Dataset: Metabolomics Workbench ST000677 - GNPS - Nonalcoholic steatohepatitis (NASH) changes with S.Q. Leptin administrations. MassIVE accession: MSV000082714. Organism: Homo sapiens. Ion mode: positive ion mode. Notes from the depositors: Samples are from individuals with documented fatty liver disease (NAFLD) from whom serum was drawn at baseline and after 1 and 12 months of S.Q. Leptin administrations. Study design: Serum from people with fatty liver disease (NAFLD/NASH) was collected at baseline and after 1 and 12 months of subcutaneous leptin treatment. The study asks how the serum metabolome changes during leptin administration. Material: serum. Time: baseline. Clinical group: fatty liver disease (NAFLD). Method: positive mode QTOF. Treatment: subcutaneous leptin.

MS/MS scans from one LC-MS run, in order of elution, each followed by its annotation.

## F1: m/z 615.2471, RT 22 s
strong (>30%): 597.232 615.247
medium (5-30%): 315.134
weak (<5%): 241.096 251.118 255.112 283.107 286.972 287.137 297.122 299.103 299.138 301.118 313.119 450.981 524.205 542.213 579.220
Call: Ion C33H35N4O8+, likely [M+H]+ of C33H34N4O8; structure open. Class: Tetrapyrroles and derivatives.
Assigned peaks: 255.112 C15H15N2O2+ | 283.107 C16H15N2O3+ | 297.122 C17H17N2O3+ | 299.103 C16H15N2O4+ | 299.138 C17H19N2O3+ | 301.118 C16H17N2O4+ | 315.134 C17H19N2O4+ | 597.232 C33H33N4O7+ (H2O lost) | 615.247 C33H35N4O8+ (precursor)

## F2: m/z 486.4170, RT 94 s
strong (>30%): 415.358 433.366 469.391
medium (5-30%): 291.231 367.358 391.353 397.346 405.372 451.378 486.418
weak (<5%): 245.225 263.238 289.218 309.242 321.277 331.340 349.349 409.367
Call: C28H56NO5+ fits the precursor and fragments; [M+NH4]+ of C28H52O5. Structure not assigned.
Assigned peaks: 367.358 C24H47O2+ | 397.346 C28H45O+ (H11NO4 lost) | 405.372 C27H49O2+ (CH7NO3 lost) | 415.358 C28H47O2+ (H9NO3 lost) | 433.366 C28H49O3+ (2 H2O + NH3 lost) | 451.378 C28H51O4+ (H2O + NH3 lost) | 469.391 C28H53O5+ (NH3 lost) | 486.418 C28H56NO5+ (precursor)

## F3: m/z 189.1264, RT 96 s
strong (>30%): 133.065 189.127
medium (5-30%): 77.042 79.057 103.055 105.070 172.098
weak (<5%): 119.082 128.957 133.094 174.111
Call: Composition C13H17O+; not identified further.
Assigned peaks: 103.055 C8H7+ (C5H10O lost) | 105.070 C8H9+ (C5H8O lost) | 133.065 C9H9O+ (C4H8 lost) | 189.127 C13H17O+ (precursor)
Chance of each structure for C13H16O [M+H]+: 1-(4-ethylphenyl)-3-methylbut-2-en-1-one, CCc1ccc(C(=O)C=C(C)C)cc1 12% | none of these 88%

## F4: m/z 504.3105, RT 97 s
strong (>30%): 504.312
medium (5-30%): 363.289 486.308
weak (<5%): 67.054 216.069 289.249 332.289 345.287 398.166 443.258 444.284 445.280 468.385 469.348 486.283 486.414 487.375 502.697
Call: LPE 20:3, C25H46NO7P, [M+H]+; lysophosphatidylethanolamine by its class-specific fragments.
Assigned peaks: 363.289 C23H39O3+ | 443.258 C23H40O6P+ (C2H7NO lost) | 504.312 C25H47NO7P+ (precursor)

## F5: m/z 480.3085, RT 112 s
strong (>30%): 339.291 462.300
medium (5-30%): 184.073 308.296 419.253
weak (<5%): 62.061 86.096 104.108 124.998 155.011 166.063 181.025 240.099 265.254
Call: Composition C23H47NO7P+; not identified further. Class: Glycerophospholipids.
Assigned peaks: 104.108 C5H14NO+ | 184.073 C5H15NO4P+ | 308.296 C20H38NO+ | 339.291 C21H39O3+ | 462.300 C23H45NO6P+ (H2O lost)

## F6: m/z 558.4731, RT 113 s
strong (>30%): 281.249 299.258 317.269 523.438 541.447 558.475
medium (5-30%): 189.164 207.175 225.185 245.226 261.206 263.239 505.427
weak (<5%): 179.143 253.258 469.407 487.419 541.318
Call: Best ion formula, uncertain: C32H64NO6+.
Assigned peaks: 189.164 C14H21+ | 207.175 C14H23O+ | 225.185 C14H25O2+ | 245.226 C18H29+ | 261.206 C14H29O4+ | 263.239 C18H31O+ | 281.249 C18H33O2+ | 299.258 C18H35O3+ | 317.269 C18H37O4+ | 505.427 C32H57O4+ (2 H2O + NH3 lost) | 523.438 C32H59O5+ (H2O + NH3 lost) | 541.447 C32H61O6+ (NH3 lost) | 558.475 C32H64NO6+ (precursor)

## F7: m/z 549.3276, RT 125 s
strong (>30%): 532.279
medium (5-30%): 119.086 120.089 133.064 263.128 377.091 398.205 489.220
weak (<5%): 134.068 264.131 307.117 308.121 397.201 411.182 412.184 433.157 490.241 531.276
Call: Not annotated.

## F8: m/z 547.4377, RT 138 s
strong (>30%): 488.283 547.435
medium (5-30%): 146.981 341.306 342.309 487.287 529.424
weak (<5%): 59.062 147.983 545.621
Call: No annotation.

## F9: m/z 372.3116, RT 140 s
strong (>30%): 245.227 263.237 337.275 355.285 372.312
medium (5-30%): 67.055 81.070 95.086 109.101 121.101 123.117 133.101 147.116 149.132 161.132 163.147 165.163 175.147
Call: Lipid MG 18:2 (C21H38O4, [M+NH4]+); chains and positions are not fixed.
Assigned peaks: 67.055 C5H7+ | 81.070 C6H9+ | 95.086 C7H11+ | 109.101 C8H13+ | 121.101 C9H13+ | 123.117 C9H15+ | 133.101 C10H13+ | 147.116 C11H15+ | 149.132 C11H17+ | 161.132 C12H17+ | 165.163 C12H21+ | 175.147 C13H19+ | 245.227 C18H29+ | 263.237 C18H31O+ | 337.275 C21H37O3+ (H2O + NH3 lost) | 355.285 C21H39O4+ (NH3 lost) | 372.312 C21H42NO4+ (precursor)

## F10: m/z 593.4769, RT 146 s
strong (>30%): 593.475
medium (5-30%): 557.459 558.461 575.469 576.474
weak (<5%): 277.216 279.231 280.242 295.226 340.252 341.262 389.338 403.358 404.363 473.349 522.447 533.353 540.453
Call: Composition C36H65O6+; not identified further. Class: Fatty Acyls.
Assigned peaks: 277.216 C18H29O2+ | 279.231 C18H31O2+ | 295.226 C18H31O3+ | 403.358 C27H47O2+ | 540.453 C36H60O3+• | 557.459 C36H61O4+ (2 H2O lost) | 575.469 C36H63O5+ (H2O lost) | 576.474 C36H64O5+• | 593.475 C36H65O6+ (precursor)

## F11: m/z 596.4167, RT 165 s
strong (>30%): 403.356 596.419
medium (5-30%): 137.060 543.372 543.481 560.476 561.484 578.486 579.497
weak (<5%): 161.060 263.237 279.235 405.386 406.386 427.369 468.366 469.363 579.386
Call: Ion C33H58NO8+, likely [M+NH4]+ of C33H54O8; structure open.
Assigned peaks: 137.060 C8H9O2+ | 403.356 C27H47O2+ | 579.386 C33H55O8+ (NH3 lost) | 596.419 C33H58NO8+ (precursor)

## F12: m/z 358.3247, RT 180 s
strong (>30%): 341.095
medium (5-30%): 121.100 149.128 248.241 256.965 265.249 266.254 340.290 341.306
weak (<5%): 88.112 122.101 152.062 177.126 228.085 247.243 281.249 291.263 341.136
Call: Unknown.

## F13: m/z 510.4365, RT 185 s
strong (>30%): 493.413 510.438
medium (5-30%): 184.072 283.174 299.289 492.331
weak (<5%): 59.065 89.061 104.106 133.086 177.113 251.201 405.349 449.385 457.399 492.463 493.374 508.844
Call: Ion C27H60NO7+, likely [M+NH4]+ of C27H56O7; structure open. Class: Organooxygen compounds.
Assigned peaks: 283.174 C12H27O7+ | 493.413 C27H57O7+ (NH3 lost) | 510.438 C27H60NO7+ (precursor)
Chance of each structure for C27H56O7 [M+NH4]+: CCCCCCCCCCCCCCCOCCOCCOCCOCCOCCOCCO 51% | none of these 49%

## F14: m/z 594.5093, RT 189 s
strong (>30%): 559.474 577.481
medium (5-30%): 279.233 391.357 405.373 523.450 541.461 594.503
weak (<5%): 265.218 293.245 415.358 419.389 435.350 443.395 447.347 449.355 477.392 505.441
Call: Ion C36H68NO5+, likely [M+NH4]+ of C36H64O5; structure open.
Assigned peaks: 279.233 C18H31O2+ | 391.357 C26H47O2+ | 405.373 C27H49O2+ | 477.392 C30H53O4+ | 523.450 C36H59O2+ (H9NO3 lost) | 541.461 C36H61O3+ (2 H2O + NH3 lost) | 559.474 C36H63O4+ (H2O + NH3 lost) | 577.481 C36H65O5+ (NH3 lost) | 594.503 C36H68NO5+ (precursor)

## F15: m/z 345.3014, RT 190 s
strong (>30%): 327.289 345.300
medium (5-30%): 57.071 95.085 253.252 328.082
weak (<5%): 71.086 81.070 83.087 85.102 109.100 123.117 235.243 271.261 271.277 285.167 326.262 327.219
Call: Composition C20H41O4+; not identified further.
Assigned peaks: 71.086 C5H11+ | 95.085 C7H11+ | 253.252 C17H33O+ (C3H8O3 lost) | 327.289 C20H39O3+ (H2O lost) | 345.300 C20H41O4+ (precursor)

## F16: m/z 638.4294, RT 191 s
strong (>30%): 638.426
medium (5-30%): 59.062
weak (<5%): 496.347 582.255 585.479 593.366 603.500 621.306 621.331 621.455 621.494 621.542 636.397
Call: No confident match or formula.

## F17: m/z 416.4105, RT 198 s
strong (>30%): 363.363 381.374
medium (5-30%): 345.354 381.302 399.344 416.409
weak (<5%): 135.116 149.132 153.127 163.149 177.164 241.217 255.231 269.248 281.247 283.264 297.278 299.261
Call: Ion C25H54NO3+, likely [M+NH4]+ of C25H50O3; structure open. Class: Fatty Acyls.
Assigned peaks: 345.354 C25H45+ (H9NO3 lost) | 363.363 C25H47O+ (2 H2O + NH3 lost) | 381.374 C25H49O2+ (H2O + NH3 lost) | 416.409 C25H54NO3+ (precursor)
Chance of each structure for C25H50O3 [M+NH4]+: 17-hydroxypentacosanoic acid, CCCCCCCCC(O)CCCCCCCCCCCCCCCC(=O)O 7% | 13-hydroxypentacosanoic acid, CCCCCCCCCCCCC(O)CCCCCCCCCCCC(=O)O (in silico) 7% | 16-hydroxypentacosanoic acid, CCCCCCCCCC(O)CCCCCCCCCCCCCCC(=O)O 6% | 18-hydroxypentacosanoic acid, CCCCCCCC(O)CCCCCCCCCCCCCCCCC(=O)O 5% | 15-Hydroxy-pentacosanoic acid, CCCCCCCCCCC(O)CCCCCCCCCCCCCC(=O)O 5% | none of these 70%

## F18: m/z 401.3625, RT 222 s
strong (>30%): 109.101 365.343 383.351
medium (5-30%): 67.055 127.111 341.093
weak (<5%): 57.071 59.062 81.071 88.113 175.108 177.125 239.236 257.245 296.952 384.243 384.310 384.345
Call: Ion C24H49O4+, likely [M+H]+ of C24H48O4; structure open. Class: Fatty Acyls.
Assigned peaks: 67.055 C5H7+ | 109.101 C8H13+ | 127.111 C8H15O+ | 239.236 C16H31O+ | 365.343 C24H45O2+ (2 H2O lost) | 383.351 C24H47O3+ (H2O lost)

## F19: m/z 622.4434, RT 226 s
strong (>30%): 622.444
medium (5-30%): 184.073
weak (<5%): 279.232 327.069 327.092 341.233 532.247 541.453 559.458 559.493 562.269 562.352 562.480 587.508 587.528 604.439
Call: [M+H]+ of PC 24:0, C32H64NO8P (rule-based lipid annotation). Only the total of carbons and double bonds is known.
Assigned peaks: 184.073 C5H15NO4P+ | 279.232 C18H31O2+ | 622.444 C32H65NO8P+ (precursor)

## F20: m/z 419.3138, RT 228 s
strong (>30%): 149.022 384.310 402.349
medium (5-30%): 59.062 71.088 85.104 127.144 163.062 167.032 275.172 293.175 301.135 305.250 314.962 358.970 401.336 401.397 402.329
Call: No confident match or formula.
